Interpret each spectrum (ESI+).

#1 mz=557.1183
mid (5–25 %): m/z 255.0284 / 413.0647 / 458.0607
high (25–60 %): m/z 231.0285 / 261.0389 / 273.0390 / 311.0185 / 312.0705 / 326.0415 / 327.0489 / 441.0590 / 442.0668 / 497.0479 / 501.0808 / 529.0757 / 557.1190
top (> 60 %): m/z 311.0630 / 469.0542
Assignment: Unknown. Retention time: 5.1 min.

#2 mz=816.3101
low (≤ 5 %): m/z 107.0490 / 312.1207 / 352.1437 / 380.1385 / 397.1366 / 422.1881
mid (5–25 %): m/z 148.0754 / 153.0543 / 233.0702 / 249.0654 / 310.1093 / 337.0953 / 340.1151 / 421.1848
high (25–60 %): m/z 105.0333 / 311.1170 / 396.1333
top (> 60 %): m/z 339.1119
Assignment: Not annotated. Retention time: 5.3 min.

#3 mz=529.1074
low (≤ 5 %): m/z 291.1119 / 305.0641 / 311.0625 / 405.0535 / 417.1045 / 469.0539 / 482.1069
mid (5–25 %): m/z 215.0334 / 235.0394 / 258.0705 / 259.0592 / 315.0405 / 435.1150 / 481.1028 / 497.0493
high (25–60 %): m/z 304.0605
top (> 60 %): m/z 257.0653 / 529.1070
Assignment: Unassigned. Retention time: 5.4 min.

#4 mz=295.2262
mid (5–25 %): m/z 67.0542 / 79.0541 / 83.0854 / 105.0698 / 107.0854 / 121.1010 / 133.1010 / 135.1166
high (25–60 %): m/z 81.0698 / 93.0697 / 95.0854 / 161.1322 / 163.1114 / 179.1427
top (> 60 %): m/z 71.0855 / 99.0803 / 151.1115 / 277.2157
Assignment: The ion is C18H31O3+. Retention time: 5.5 min.
Peaks: m/z 277.2157 C18H29O2+ (H2O lost) | m/z 179.1427 C12H19O+ | m/z 163.1114 C11H15O+ | m/z 161.1322 C12H17+ | m/z 151.1115 C10H15O+ | m/z 135.1166 C10H15+ | m/z 133.1010 C10H13+ | m/z 121.1010 C9H13+ | m/z 107.0854 C8H11+ | m/z 105.0698 C8H9+ | m/z 99.0803 C6H11O+ | m/z 95.0854 C7H11+ | m/z 93.0697 C7H9+ | m/z 83.0854 C6H11+ | m/z 81.0698 C6H9+ | m/z 79.0541 C6H7+ | m/z 71.0855 C5H11+ | m/z 67.0542 C5H7+

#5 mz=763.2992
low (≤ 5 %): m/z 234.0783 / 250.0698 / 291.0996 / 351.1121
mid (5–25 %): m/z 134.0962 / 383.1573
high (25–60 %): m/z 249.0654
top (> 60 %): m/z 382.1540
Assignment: The ion is C48H39N6O4+. Retention time: 5.4 min.
Peaks: m/z 382.1540 C24H20N3O2+ | m/z 249.0654 C15H9N2O2+ | m/z 134.0962 C9H12N+

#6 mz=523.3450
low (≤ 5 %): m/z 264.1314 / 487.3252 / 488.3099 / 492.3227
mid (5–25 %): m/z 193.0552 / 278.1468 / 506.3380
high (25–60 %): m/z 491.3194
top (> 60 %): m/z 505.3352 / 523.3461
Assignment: C25H48N4NaO6+; most likely C25H48N4O6 as [M+Na]+. No structure assigned. Class: Carboxylic acids and derivatives. Retention time: 5.4 min.
Peaks: m/z 523.3461 C25H48N4NaO6+ (precursor) | m/z 505.3352 C25H46N4NaO5+ (H2O lost) | m/z 491.3194 C24H44N4NaO5+ (CH4O lost) | m/z 278.1468 C12H21N3NaO3+

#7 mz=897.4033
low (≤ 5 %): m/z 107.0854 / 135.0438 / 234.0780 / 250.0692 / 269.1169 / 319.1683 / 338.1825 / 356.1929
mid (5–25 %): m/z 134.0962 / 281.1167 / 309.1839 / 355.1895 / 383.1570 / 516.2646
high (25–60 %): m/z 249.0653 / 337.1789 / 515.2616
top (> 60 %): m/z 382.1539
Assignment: No annotation. Retention time: 5.6 min.

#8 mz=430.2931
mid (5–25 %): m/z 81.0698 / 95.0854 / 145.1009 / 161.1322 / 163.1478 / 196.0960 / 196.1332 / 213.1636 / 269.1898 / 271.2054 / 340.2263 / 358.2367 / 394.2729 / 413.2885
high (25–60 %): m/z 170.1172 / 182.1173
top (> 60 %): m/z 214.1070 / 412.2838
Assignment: [M+H]+ of C26H39NO4; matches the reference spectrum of CCC(C)c1c(O)c(C(=O)C2C3C(C)CC(C)CC3C=CC2C2(C)OC2C)c(O)n1C. Isomers are not excluded. Retention time: 5.5 min.
Peaks: m/z 412.2838 C26H38NO3+ (H2O lost) | m/z 394.2729 C26H36NO2+ (2 H2O lost) | m/z 358.2367 C22H32NO3+ (C4H8O lost) | m/z 340.2263 C22H30NO2+ (C4H10O2 lost) | m/z 214.1070 C10H16NO4+ | m/z 213.1636 C16H21+ | m/z 196.1332 C11H18NO2+ | m/z 196.0960 C10H14NO3+ | m/z 182.1173 C10H16NO2+ | m/z 170.1172 C9H16NO2+ | m/z 163.1478 C12H19+ | m/z 161.1322 C12H17+ | m/z 145.1009 C11H13+ | m/z 95.0854 C7H11+ | m/z 81.0698 C6H9+

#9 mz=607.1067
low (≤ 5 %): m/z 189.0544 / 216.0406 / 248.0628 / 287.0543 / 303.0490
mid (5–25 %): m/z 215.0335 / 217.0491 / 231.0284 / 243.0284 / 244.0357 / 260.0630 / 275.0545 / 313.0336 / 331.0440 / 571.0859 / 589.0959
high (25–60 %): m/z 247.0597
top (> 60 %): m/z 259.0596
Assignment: The ion is C30H23O14+. Retention time: 5.5 min.
Peaks: m/z 589.0959 C30H21O13+ (H2O lost) | m/z 571.0859 C30H19O12+ (2 H2O lost) | m/z 331.0440 C16H11O8+ | m/z 313.0336 C16H9O7+ | m/z 303.0490 C15H11O7+ | m/z 275.0545 C14H11O6+ | m/z 259.0596 C14H11O5+ | m/z 247.0597 C13H11O5+ | m/z 243.0284 C13H7O5+ | m/z 231.0284 C12H7O5+ | m/z 217.0491 C12H9O4+ | m/z 215.0335 C12H7O4+

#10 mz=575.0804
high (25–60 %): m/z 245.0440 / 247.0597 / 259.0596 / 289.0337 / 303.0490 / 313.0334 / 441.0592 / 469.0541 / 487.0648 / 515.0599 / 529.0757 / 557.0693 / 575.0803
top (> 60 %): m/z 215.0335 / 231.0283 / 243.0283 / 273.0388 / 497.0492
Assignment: The ion is C29H19O13+. Retention time: 5.1 min.
Peaks: m/z 575.0803 C29H19O13+ (precursor) | m/z 557.0693 C29H17O12+ (H2O lost) | m/z 529.0757 C28H17O11+ (CH2O2 lost) | m/z 515.0599 C27H15O11+ (C2H4O2 lost) | m/z 487.0648 C26H15O10+ (C3H4O3 lost) | m/z 441.0592 C25H13O8+ | m/z 313.0334 C16H9O7+ | m/z 303.0490 C15H11O7+ | m/z 289.0337 C14H9O7+ | m/z 273.0388 C14H9O6+ | m/z 259.0596 C14H11O5+ | m/z 247.0597 C13H11O5+ | m/z 245.0440 C13H9O5+ | m/z 243.0283 C13H7O5+ | m/z 231.0283 C12H7O5+ | m/z 215.0335 C12H7O4+

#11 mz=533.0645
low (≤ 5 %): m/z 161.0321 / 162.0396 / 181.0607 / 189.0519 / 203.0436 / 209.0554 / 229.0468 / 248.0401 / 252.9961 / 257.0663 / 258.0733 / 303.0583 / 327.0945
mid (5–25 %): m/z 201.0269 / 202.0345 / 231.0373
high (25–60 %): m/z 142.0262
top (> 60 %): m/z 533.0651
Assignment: Not annotated. Retention time: 5.2 min.

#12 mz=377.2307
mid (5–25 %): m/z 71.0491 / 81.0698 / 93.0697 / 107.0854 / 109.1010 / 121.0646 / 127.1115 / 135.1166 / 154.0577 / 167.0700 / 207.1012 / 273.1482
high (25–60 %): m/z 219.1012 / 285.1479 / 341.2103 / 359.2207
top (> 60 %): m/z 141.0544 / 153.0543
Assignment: The ion is C22H33O5+. Retention time: 5.3 min.
Peaks: m/z 359.2207 C22H31O4+ (H2O lost) | m/z 341.2103 C22H29O3+ (2 H2O lost) | m/z 273.1482 C17H21O3+ | m/z 219.1012 C13H15O3+ | m/z 207.1012 C12H15O3+ | m/z 167.0700 C9H11O3+ | m/z 153.0543 C8H9O3+ | m/z 141.0544 C7H9O3+ | m/z 135.1166 C10H15+ | m/z 127.1115 C8H15O+ | m/z 121.0646 C8H9O+ | m/z 109.1010 C8H13+ | m/z 107.0854 C8H11+ | m/z 93.0697 C7H9+ | m/z 81.0698 C6H9+ | m/z 71.0491 C4H7O+

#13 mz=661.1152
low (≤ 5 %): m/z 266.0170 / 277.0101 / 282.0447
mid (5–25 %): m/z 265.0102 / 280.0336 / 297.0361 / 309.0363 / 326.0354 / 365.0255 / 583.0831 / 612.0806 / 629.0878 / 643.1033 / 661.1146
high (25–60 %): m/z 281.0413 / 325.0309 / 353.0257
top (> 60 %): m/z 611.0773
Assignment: C31H26NaO15+; most likely C31H26O15 as [M+Na]+. No structure assigned. Retention time: 5.2 min.
Peaks: m/z 661.1146 C31H26NaO15+ (precursor) | m/z 643.1033 C31H24NaO14+ (H2O lost) | m/z 629.0878 C30H22NaO14+ (CH4O lost) | m/z 583.0831 C29H20NaO12+ (C2H6O3 lost) | m/z 365.0255 C17H10NaO8+ | m/z 353.0257 C16H10NaO8+ | m/z 325.0309 C15H10NaO7+ | m/z 309.0363 C15H10NaO6+ | m/z 297.0361 C14H10NaO6+ | m/z 281.0413 C14H10NaO5+

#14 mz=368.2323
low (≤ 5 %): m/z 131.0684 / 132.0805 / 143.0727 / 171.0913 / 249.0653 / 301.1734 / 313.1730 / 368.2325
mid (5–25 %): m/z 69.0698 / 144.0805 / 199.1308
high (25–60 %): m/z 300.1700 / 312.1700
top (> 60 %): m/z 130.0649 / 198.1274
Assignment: Level 3: related to the [M+H]+ ion of Tryprostatin B, CC(C)=CCc1[nH]c2ccccc2c1CC1NC(=O)C2CCCN2C1=O, with +CH4 (+16.0313 Da). Ion C22H30N3O2+, neutral C22H29N3O2. The formula is firmer than the structure. Retention time: 5.4 min.
Peaks: m/z 368.2325 C22H30N3O2+ (precursor) | m/z 312.1700 C18H22N3O2+ (C4H8 lost) | m/z 300.1700 C17H22N3O2+ (C5H8 lost) | m/z 198.1274 C14H16N+ | m/z 171.0913 C11H11N2+ | m/z 130.0649 C9H8N+ | m/z 69.0698 C5H9+

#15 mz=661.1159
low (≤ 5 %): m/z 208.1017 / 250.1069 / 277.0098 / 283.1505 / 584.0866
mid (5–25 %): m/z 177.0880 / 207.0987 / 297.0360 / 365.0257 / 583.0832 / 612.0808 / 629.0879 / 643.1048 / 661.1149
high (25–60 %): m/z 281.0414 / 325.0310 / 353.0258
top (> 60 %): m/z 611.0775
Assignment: C31H26NaO15+; most likely C31H26O15 as [M+Na]+. No structure assigned. Retention time: 5.4 min.
Peaks: m/z 661.1149 C31H26NaO15+ (precursor) | m/z 643.1048 C31H24NaO14+ (H2O lost) | m/z 629.0879 C30H22NaO14+ (CH4O lost) | m/z 583.0832 C29H20NaO12+ (C2H6O3 lost) | m/z 365.0257 C17H10NaO8+ | m/z 353.0258 C16H10NaO8+ | m/z 325.0310 C15H10NaO7+ | m/z 297.0360 C14H10NaO6+ | m/z 281.0414 C14H10NaO5+ | m/z 177.0880 C9H14NaO2+

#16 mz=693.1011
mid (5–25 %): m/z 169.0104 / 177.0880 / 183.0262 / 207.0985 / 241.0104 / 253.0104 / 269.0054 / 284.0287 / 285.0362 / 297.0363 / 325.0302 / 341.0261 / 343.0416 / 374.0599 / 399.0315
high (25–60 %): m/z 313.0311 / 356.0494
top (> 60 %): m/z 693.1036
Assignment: Unassigned. Retention time: 5.3 min.

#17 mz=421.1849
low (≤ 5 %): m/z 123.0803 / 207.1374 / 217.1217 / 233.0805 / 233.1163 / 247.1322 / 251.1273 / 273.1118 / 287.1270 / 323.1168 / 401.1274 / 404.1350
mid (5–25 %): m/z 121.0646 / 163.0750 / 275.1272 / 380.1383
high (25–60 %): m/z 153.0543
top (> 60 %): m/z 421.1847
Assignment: C22H29O8+; most likely C22H28O8 as [M+H]+. No structure assigned. Retention time: 5.4 min.
Peaks: m/z 421.1847 C22H29O8+ (precursor) | m/z 287.1270 C17H19O4+ | m/z 275.1272 C16H19O4+ | m/z 273.1118 C16H17O4+ | m/z 251.1273 C14H19O4+ | m/z 247.1322 C15H19O3+ | m/z 233.1163 C14H17O3+ | m/z 233.0805 C13H13O4+ | m/z 217.1217 C14H17O2+ | m/z 207.1374 C13H19O2+ | m/z 163.0750 C10H11O2+ | m/z 153.0543 C8H9O3+ | m/z 123.0803 C8H11O+ | m/z 121.0646 C8H9O+
Ranked candidates for C22H28O8 [M+H]+: Emerone A, Cc1oc(=O)c2c(c1C)OC1(C)C(O)C(=O)C3(O)C(C)(C)C(=O)CC3(O)C(C)C1C2 (14%) | Aspertetranone C, Cc1oc(=O)c2c(c1C)OC1(C)C(C2)C(C)C2(O)CC(=O)C(C)(C)C(=O)C2(O)C1O (9%) | not listed (77%)

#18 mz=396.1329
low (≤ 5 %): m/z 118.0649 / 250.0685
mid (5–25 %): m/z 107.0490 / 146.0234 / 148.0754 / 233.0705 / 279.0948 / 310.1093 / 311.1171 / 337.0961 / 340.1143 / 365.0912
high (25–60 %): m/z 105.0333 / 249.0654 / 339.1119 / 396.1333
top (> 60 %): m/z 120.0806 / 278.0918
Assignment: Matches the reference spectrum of 6'-methyl-3-phenylspiro[oxirane-2,7'-quinazolino[3,2-a][1,4]benzodiazepine]-5',13'-dione. Formula C24H17N3O3, ion [M+H]+, structure CN1C(=O)c2ccccc2-n2c(nc3ccccc3c2=O)C12OC2c1ccccc1. Stereochemistry is not determined. Retention time: 5.4 min.
Peaks: m/z 396.1333 C24H18N3O3+ (precursor) | m/z 365.0912 C23H13N2O3+ (CH5N lost) | m/z 339.1119 C22H15N2O2+ (C2H3NO lost) | m/z 337.0961 C22H13N2O2+ (C2H5NO lost) | m/z 311.1171 C21H15N2O+ (C3H3NO2 lost) | m/z 278.0918 C16H12N3O2+ | m/z 249.0654 C15H9N2O2+ | m/z 233.0705 C15H9N2O+ | m/z 148.0754 C9H10NO+ | m/z 120.0806 C8H10N+ | m/z 118.0649 C8H8N+ | m/z 107.0490 C7H7O+ | m/z 105.0333 C7H5O+ benzoyl

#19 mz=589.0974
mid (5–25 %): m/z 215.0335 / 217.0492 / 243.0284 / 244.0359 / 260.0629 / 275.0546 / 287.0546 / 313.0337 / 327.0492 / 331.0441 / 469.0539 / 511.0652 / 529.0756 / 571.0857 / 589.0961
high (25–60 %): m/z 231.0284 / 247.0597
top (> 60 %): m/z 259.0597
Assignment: The ion is C30H21O13+. Retention time: 5.5 min.
Peaks: m/z 589.0961 C30H21O13+ (precursor) | m/z 571.0857 C30H19O12+ (H2O lost) | m/z 529.0756 C28H17O11+ (C2H4O2 lost) | m/z 511.0652 C28H15O10+ (C2H6O3 lost) | m/z 331.0441 C16H11O8+ | m/z 327.0492 C17H11O7+ | m/z 313.0337 C16H9O7+ | m/z 287.0546 C15H11O6+ | m/z 275.0546 C14H11O6+ | m/z 259.0597 C14H11O5+ | m/z 247.0597 C13H11O5+ | m/z 243.0284 C13H7O5+ | m/z 231.0284 C12H7O5+ | m/z 217.0492 C12H9O4+ | m/z 215.0335 C12H7O4+

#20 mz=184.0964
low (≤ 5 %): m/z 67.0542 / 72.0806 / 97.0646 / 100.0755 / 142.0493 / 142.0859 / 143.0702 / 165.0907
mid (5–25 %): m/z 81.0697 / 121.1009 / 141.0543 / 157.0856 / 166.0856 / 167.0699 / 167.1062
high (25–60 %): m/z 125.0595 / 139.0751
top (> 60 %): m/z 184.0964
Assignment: C9H14NO3+; most likely C9H13NO3 as [M+H]+. No structure assigned. Retention time: 5.1 min.
Peaks: m/z 184.0964 C9H14NO3+ (precursor) | m/z 167.0699 C9H11O3+ (NH3 lost) | m/z 166.0856 C9H12NO2+ (H2O lost) | m/z 157.0856 C8H13O3+ (HCN lost) | m/z 143.0702 C7H11O3+ (C2H3N lost) | m/z 142.0859 C7H12NO2+ (C2H2O lost) | m/z 142.0493 C6H8NO3+ (C3H6 lost) | m/z 141.0543 C7H9O3+ (C2H5N lost) | m/z 139.0751 C8H11O2+ (CH3NO lost) | m/z 125.0595 C7H9O2+ (C2H5NO lost) | m/z 100.0755 C5H10NO+ (C4H4O2 lost) | m/z 97.0646 C6H9O+ (C3H5NO2 lost) | m/z 81.0697 C6H9+ | m/z 72.0806 C4H10N+ | m/z 67.0542 C5H7+
Ranked candidates for C9H13NO3 [M+H]+: 3-Aipta, CC(=O)C1=C(O)C(C(C)C)NC1=O (20%) | not listed (80%)

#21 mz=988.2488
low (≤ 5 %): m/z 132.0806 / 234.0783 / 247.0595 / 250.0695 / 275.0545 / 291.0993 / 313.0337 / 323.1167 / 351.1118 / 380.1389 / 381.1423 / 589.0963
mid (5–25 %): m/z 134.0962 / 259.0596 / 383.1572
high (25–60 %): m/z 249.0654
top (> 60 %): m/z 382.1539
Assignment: Not annotated. Retention time: 5.5 min.

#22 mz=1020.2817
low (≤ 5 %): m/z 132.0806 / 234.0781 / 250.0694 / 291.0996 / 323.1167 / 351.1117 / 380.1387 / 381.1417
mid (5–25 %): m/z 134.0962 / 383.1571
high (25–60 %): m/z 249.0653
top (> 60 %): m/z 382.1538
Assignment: Not annotated. Retention time: 5.5 min.

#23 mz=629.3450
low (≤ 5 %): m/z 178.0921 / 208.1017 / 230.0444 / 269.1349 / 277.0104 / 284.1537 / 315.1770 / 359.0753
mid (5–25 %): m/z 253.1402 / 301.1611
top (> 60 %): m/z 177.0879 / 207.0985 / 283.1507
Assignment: Not annotated. Retention time: 5.5 min.

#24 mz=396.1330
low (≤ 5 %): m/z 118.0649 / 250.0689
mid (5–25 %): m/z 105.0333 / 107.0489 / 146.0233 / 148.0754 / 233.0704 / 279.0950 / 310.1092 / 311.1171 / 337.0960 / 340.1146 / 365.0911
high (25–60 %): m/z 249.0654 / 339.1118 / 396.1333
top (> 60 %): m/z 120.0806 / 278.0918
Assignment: 6'-methyl-3-phenylspiro[oxirane-2,7'-quinazolino[3,2-a][1,4]benzodiazepine]-5',13'-dione, C24H17N3O3, [M+H]+, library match (level 2). SMILES CN1C(=O)c2ccccc2-n2c(nc3ccccc3c2=O)C12OC2c1ccccc1. Retention time: 5.2 min.
Peaks: m/z 396.1333 C24H18N3O3+ (precursor) | m/z 365.0911 C23H13N2O3+ (CH5N lost) | m/z 339.1118 C22H15N2O2+ (C2H3NO lost) | m/z 337.0960 C22H13N2O2+ (C2H5NO lost) | m/z 311.1171 C21H15N2O+ (C3H3NO2 lost) | m/z 278.0918 C16H12N3O2+ | m/z 249.0654 C15H9N2O2+ | m/z 233.0704 C15H9N2O+ | m/z 148.0754 C9H10NO+ | m/z 120.0806 C8H10N+ | m/z 118.0649 C8H8N+ | m/z 107.0489 C7H7O+ | m/z 105.0333 C7H5O+ benzoyl

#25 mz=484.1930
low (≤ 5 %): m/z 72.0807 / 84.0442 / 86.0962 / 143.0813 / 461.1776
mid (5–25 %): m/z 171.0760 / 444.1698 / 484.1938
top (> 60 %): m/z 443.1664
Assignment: No confident match or formula. Retention time: 5.3 min.

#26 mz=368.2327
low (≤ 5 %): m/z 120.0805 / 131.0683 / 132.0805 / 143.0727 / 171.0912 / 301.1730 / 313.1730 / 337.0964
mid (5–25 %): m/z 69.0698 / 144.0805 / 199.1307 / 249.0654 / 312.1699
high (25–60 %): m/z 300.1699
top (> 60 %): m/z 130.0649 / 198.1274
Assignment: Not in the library, but it fragments like Tryprostatin B (CC(C)=CCc1[nH]c2ccccc2c1CC1NC(=O)C2CCCN2C1=O) offset by +16.0313 = +CH4. Ion C22H30N3O2+, neutral C22H29N3O2. The link is tentative. Retention time: 5.3 min.
Peaks: m/z 312.1699 C18H22N3O2+ (C4H8 lost) | m/z 300.1699 C17H22N3O2+ (C5H8 lost) | m/z 198.1274 C14H16N+ | m/z 171.0912 C11H11N2+ | m/z 130.0649 C9H8N+ | m/z 69.0698 C5H9+

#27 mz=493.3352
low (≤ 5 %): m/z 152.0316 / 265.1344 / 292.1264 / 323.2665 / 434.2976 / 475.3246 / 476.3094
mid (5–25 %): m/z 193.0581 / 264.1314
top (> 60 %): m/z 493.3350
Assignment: Ion C24H46N4NaO5+; neutral C24H46N4O5, RDBE 4; structure open. Retention time: 5.3 min.
Peaks: m/z 493.3350 C24H46N4NaO5+ (precursor) | m/z 476.3094 C24H43N3NaO5+ (NH3 lost) | m/z 475.3246 C24H44N4NaO4+ (H2O lost) | m/z 434.2976 C22H41N3NaO4+ (C2H5NO lost) | m/z 323.2665 C17H36N2NaO2+ | m/z 292.1264 C12H19N3NaO4+ | m/z 264.1314 C11H19N3NaO3+ | m/z 193.0581 C7H10N2NaO3+ | m/z 152.0316 C5H7NNaO3+

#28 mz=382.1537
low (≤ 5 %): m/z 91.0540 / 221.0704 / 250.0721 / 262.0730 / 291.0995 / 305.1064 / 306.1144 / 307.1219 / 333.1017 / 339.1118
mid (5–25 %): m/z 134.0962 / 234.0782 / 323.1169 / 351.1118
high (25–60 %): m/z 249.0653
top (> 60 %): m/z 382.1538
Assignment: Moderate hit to Benzomalvin-A, CN1C(=O)c2ccccc2-n2c(nc3ccccc3c2=O)C1Cc1ccccc1; C24H19N3O2 as [M+H]+. The formula is firmer than the structure. Retention time: 5.4 min.
Peaks: m/z 382.1538 C24H20N3O2+ (precursor) | m/z 351.1118 C23H15N2O2+ (CH5N lost) | m/z 333.1017 C23H13N2O+ (CH7NO lost) | m/z 323.1169 C22H15N2O+ (C2H5NO lost) | m/z 307.1219 C22H15N2+ (C2H5NO2 lost) | m/z 305.1064 C22H13N2+ (C2H7NO2 lost) | m/z 249.0653 C15H9N2O2+ | m/z 234.0782 C15H10N2O+• | m/z 221.0704 C14H9N2O+ | m/z 134.0962 C9H12N+

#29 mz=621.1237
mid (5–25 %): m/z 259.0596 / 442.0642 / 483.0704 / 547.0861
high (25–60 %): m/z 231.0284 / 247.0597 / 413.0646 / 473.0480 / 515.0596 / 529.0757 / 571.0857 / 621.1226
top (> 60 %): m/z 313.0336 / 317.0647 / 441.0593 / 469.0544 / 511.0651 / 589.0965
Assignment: C31H25O14+; most likely C31H24O14 as [M+H]+. No structure assigned. Class: Naphthopyrans. Retention time: 5.3 min.
Peaks: m/z 621.1226 C31H25O14+ (precursor) | m/z 589.0965 C30H21O13+ (CH4O lost) | m/z 571.0857 C30H19O12+ (CH6O2 lost) | m/z 547.0861 C28H19O12+ (C3H6O2 lost) | m/z 529.0757 C28H17O11+ (C3H8O3 lost) | m/z 515.0596 C27H15O11+ | m/z 511.0651 C28H15O10+ | m/z 483.0704 C27H15O9+ | m/z 473.0480 C25H13O10+ | m/z 441.0593 C25H13O8+ | m/z 413.0646 C24H13O7+ | m/z 317.0647 C16H13O7+ | m/z 313.0336 C16H9O7+ | m/z 259.0596 C14H11O5+ | m/z 247.0597 C13H11O5+ | m/z 231.0284 C12H7O5+

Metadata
Species named by the depositors: Alternaria
Mass spectrometer: Q Exactive
Extract: ethyl acetate
Method: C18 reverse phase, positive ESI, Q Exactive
Time: 3 weeks
Material: fungal culture extract
Data set: Chemical and Genetic Fungal Diversity
Tags: LCMS, ALTERNARIA
